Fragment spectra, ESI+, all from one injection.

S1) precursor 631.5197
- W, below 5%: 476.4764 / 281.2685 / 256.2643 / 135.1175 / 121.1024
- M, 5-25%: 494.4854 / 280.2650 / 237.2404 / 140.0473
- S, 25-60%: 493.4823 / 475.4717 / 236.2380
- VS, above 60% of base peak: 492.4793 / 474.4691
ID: No annotation. Observed at 581 s.

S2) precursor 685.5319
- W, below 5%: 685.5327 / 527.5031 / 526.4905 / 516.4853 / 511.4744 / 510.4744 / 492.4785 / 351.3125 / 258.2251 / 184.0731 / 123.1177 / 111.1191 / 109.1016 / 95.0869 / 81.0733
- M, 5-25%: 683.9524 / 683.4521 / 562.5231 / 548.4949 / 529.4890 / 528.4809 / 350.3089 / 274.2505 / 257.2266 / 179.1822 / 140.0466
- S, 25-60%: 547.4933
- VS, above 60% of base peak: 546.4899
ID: No confident match or formula. Observed at 585 s.

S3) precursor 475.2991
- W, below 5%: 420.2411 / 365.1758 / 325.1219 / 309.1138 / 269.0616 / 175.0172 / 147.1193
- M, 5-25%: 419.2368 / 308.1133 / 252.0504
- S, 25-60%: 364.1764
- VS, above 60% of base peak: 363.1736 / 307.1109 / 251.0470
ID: Ion C28H44O4P+, likely [M+H]+ of C28H43O4P; structure open. Likely class: Organic phosphoric acids and derivatives. Confidence 0.90. Observed at 500 s.
Possible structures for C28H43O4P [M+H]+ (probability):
- bis(2,4-ditert-butylphenyl) hydrogen phosphate, CC(C)(C)c1ccc(OP(=O)(O)Oc2ccc(C(C)(C)C)cc2C(C)(C)C)c(C(C)(C)C)c1 (30%)
- bis(2,6-ditert-butylphenyl) hydrogen phosphate, CC(C)(C)c1cccc(C(C)(C)C)c1OP(=O)(O)Oc1c(C(C)(C)C)cccc1C(C)(C)C (7%)
- CC(C)(C)CC(C)(C)c1ccc(OP(=O)(O)Oc2ccc(C(C)(C)CC(C)(C)C)cc2)cc1 (4%)
- bis(3,5-ditert-butylphenyl) hydrogen phosphate, CC(C)(C)c1cc(OP(=O)(O)Oc2cc(C(C)(C)C)cc(C(C)(C)C)c2)cc(C(C)(C)C)c1 (3%)
- other (56%)
Peak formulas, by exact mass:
- 307.1109 = C16H20O4P+
- 363.1736 = C20H28O4P+
- 419.2368 = C24H36O4P+

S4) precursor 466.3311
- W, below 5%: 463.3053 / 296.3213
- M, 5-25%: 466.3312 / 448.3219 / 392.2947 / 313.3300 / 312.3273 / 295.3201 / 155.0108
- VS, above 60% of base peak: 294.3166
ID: Ion C23H49NO6P+, likely [M+H]+ of C23H48NO6P; structure open. Likely class: Glycerophospholipids. Confidence 0.98. Observed at 467 s.
Possible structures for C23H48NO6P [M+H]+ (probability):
- CCCCCCCCC=CCCCCCCCCNCCOP(=O)(O)OCC(O)CO (in silico) (9%)
- other (91%)
Peak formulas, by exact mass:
- 155.0108 = C3H8O5P+
- 294.3166 = C20H40N+
- 312.3273 = C20H42NO+
- 392.2947 = C20H43NO4P+
- 448.3219 = C23H47NO5P+
- 466.3312 = C23H49NO6P+ (precursor)

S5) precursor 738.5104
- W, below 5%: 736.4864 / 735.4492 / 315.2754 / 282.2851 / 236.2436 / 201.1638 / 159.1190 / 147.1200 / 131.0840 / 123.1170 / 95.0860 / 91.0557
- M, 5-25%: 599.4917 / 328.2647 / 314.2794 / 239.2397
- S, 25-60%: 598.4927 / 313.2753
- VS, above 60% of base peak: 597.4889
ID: Level 3: PE 36:5 | C41H72NO8P | [M+H]+. Observed at 663 s.
Peak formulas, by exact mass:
- 313.2753 = C19H37O3+
- 328.2647 = C22H34NO+

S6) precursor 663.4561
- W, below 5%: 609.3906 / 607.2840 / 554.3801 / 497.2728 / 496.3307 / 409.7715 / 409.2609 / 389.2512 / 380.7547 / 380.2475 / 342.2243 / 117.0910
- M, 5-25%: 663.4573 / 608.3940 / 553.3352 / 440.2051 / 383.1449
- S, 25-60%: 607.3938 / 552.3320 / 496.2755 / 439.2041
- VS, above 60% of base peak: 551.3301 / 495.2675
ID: Tris(2,4-di-tert-butylphenyl)phosphate, C42H63O4P, [M+H]+, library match (level 2). SMILES CC(C)(C)c1ccc(OP(=O)(Oc2ccc(C(C)(C)C)cc2C(C)(C)C)Oc2ccc(C(C)(C)C)cc2C(C)(C)C)c(C(C)(C)C)c1 Stereochemistry is not determined. Belongs to Organic phosphoric acids and derivatives. Observed at 710 s.
Peak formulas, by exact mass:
- 439.2041 = C26H32O4P+
- 495.2675 = C30H40O4P+
- 496.2755 = C30H41O4P+•
- 551.3301 = C34H48O4P+
- 607.3938 = C38H56O4P+
- 663.4573 = C42H64O4P+ (precursor)

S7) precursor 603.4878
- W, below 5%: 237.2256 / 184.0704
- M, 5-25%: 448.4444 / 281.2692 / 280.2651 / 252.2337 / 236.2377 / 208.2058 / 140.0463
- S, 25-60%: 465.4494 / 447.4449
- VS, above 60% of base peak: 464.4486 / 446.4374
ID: Unassigned. Observed at 537 s.

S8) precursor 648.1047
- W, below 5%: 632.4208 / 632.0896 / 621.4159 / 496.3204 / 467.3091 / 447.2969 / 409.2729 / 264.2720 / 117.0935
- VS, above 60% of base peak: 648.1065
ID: Not annotated. Observed at 686 s.

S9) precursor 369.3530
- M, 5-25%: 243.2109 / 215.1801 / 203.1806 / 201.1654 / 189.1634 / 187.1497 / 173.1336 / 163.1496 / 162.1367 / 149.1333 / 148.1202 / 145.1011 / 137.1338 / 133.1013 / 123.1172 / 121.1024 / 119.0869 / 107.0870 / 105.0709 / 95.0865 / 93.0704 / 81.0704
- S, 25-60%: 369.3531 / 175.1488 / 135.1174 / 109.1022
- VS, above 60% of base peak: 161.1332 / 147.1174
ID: Composition C27H45+; not identified further. Likely class: Steroids and steroid derivatives. Confidence 1.00. Observed at 663 s.
Peak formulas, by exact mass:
- 81.0704 = C6H9+
- 93.0704 = C7H9+
- 95.0865 = C7H11+
- 105.0709 = C8H9+
- 107.0870 = C8H11+
- 109.1022 = C8H13+
- 119.0869 = C9H11+
- 121.1024 = C9H13+
- 123.1172 = C9H15+
- 133.1013 = C10H13+
- 135.1174 = C10H15+
- 137.1338 = C10H17+
- 145.1011 = C11H13+
- 147.1174 = C11H15+
- 149.1333 = C11H17+
- 161.1332 = C12H17+
- 163.1496 = C12H19+
- 173.1336 = C13H17+
- 175.1488 = C13H19+
- 187.1497 = C14H19+
- 201.1654 = C15H21+
- 203.1806 = C15H23+
- 215.1801 = C16H23+
- 369.3531 = C27H45+ (precursor)

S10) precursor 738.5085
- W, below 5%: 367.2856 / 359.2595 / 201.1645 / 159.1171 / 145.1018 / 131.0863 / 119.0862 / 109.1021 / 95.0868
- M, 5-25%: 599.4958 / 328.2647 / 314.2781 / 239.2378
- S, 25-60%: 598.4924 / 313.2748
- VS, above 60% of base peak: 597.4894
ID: Lipid: PE 36:5 (C41H72NO8P, [M+H]+). Observed at 632 s.
Peak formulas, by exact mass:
- 239.2378 = C16H31O+
- 313.2748 = C19H37O3+
- 328.2647 = C22H34NO+

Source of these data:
Source given for the study: food metagenome
Mass spectrometer: maXis
Material: squid 19
Method: dilution 5x
Data set: GFOP - subsets - Qemistree
Keywords: food, global foodomics
MassIVE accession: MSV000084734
